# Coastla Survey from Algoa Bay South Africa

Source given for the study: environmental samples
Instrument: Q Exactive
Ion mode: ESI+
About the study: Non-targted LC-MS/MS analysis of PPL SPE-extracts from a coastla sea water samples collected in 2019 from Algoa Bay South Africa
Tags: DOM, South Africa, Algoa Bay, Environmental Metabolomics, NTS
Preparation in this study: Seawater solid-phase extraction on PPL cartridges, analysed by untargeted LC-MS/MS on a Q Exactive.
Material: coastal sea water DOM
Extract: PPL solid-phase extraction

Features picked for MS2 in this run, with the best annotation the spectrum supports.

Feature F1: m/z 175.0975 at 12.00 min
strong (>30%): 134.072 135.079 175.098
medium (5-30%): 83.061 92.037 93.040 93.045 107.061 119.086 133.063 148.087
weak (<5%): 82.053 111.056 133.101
The ion is C9H11N4+. Confidence 0.97.
Peak formulas, by exact mass: 175.098 precursor; 148.087 C8H10N3+ loss of HCN; 135.079 C7H9N3+•; 134.072 C7H8N3+ loss of C2H3N; 107.061 C6H7N2+ loss of C3H4N2; 93.045 C5H5N2+ loss of C4H6N2; 92.037 C5H4N2+•; 83.061 C4H7N2+ loss of C5H4N2

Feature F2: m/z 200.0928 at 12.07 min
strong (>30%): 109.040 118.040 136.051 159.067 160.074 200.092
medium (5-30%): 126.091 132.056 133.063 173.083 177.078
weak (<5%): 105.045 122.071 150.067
The ion is C10H10N5+. Confidence 0.93.
Peak formulas, by exact mass: 200.092 precursor; 173.083 C9H9N4+ loss of HCN; 160.074 C8H8N4+•; 159.067 C8H7N4+ loss of C2H3N; 133.063 C7H7N3+•; 132.056 C7H6N3+ loss of C3H4N2; 122.071 C6H8N3+ loss of C4H2N2; 118.040 C6H4N3+ loss of C4H6N2

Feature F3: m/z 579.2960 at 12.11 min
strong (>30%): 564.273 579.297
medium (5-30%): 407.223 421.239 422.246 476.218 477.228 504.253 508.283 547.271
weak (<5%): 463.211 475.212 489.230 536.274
C35H39N4O4+; most likely C35H38N4O4 as [M+H]+. No structure assigned. Class: Tetrapyrroles and derivatives. Confidence 0.95.
Structure candidates for C35H38N4O4 [M+H]+, most likely first: CCC1=C(C)C2=NC1=CC1=C(C)C3=C(O)CC(=C4NC(=C(C)C5=NC(=C2)C(C(C)=O)=C5C)C(C)C4CCC(=O)OC)C3=N1 (0.13); CCC(O)=C1C2=NC(=C1C)C=C1NC(=C3CC(=O)C4=C(C)C(=CC5=NC(=C2)C(C)=C5CC)N=C34)C(CCC(=O)OC)C1C (0.06); something else (0.81)
Peak formulas, by exact mass: 579.297 precursor; 564.273 C34H36N4O4+•; 547.271 C34H35N4O3+ loss of CH4O; 504.253 C34H34NO3+ loss of CH5N3O; 489.230 C31H29N4O2+ loss of C4H10O2; 477.228 C30H29N4O2+ loss of C5H10O2; 475.212 C30H27N4O2+ loss of C5H12O2; 421.239 C28H29N4+ loss of C7H10O4; 407.223 C27H27N4+ loss of C8H12O4

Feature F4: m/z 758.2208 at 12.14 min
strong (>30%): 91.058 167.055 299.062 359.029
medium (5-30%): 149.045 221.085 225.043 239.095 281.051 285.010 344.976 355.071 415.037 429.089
No annotation.

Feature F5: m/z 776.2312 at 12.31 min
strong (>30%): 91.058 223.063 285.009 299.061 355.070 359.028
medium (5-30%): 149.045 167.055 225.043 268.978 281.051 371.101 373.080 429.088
No annotation.

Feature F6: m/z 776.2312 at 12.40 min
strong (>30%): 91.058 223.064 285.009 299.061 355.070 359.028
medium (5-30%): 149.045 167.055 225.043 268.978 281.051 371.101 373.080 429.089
Unknown.

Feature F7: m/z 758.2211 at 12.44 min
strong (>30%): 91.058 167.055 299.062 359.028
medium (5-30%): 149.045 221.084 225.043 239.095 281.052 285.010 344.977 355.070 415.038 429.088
No annotation.

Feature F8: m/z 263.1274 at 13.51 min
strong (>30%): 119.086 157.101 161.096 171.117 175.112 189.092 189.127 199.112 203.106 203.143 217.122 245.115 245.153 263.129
The ion is C15H19O4+. Confidence 1.00.
Peak formulas, by exact mass: 263.129 precursor; 217.122 C14H17O2+ loss of CH2O2; 203.106 C13H15O2+ loss of C2H4O2; 199.112 C14H15O+ loss of CH2O2 + H2O; 189.127 C13H17O+ loss of C2H2O3; 189.092 C12H13O2+ loss of C3H6O2; 175.112 C12H15O+ loss of C3H4O3; 171.117 C13H15+ loss of C2H4O4; 161.096 C11H13O+ loss of C4H6O3; 157.101 C12H13+ loss of C3H6O4; 119.086 C9H11+ loss of C6H8O4

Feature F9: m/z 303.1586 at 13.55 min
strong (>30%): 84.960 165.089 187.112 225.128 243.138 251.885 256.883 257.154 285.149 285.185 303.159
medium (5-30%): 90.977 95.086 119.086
The ion is C18H23O4+. Confidence 0.99.
Peak formulas, by exact mass: 303.159 precursor; 285.149 C18H21O3+ loss of H2O; 257.154 C17H21O2+ loss of CH2O2; 243.138 C16H19O2+ loss of C2H4O2; 225.128 C16H17O+ loss of C2H6O3; 187.112 C13H15O+ loss of C5H8O3; 119.086 C9H11+ loss of C9H12O4; 95.086 C7H11+

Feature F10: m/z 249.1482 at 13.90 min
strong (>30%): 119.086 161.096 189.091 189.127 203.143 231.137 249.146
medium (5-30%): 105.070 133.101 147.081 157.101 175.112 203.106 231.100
[M+H]+ of C15H20O3. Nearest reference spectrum parthenolide, C=C1C(=O)OC2C1CCC(C)=CCCC1(C)OC21; the fit is partial, so an isomer is as likely. Could also be Damsin (C=C1C(=O)OC2C1CCC(C)C1CCC(=O)C12C).
Peak formulas, by exact mass: 249.146 precursor; 231.137 C15H19O2+ loss of H2O; 203.143 C14H19O+ loss of CH2O2; 203.106 C13H15O2+ loss of C2H6O; 189.127 C13H17O+ loss of C2H4O2; 189.091 C12H13O2+ loss of C3H8O; 175.112 C12H15O+ loss of C3H6O2; 161.096 C11H13O+ loss of C4H8O2; 157.101 C12H13+ loss of C3H8O3; 147.081 C10H11O+ loss of C5H10O2; 119.086 C9H11+ loss of C6H10O3; 105.070 C8H9+ loss of C7H12O3

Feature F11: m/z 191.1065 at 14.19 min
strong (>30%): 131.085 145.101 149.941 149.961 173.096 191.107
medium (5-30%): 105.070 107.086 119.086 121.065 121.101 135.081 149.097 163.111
The ion is C12H15O2+. Confidence 1.00.
Peak formulas, by exact mass: 191.107 precursor; 173.096 C12H13O+ loss of H2O; 163.111 C11H15O+ loss of CO; 149.097 C10H13O+ loss of C2H2O; 145.101 C11H13+ loss of CH2O2; 135.081 C9H11O+ loss of C3H4O; 131.085 C10H11+ loss of C2H4O2; 121.065 C8H9O+ loss of C4H6O; 119.086 C9H11+ loss of C3H4O2; 107.086 C8H11+ loss of C4H4O2; 105.070 C8H9+ loss of C4H6O2
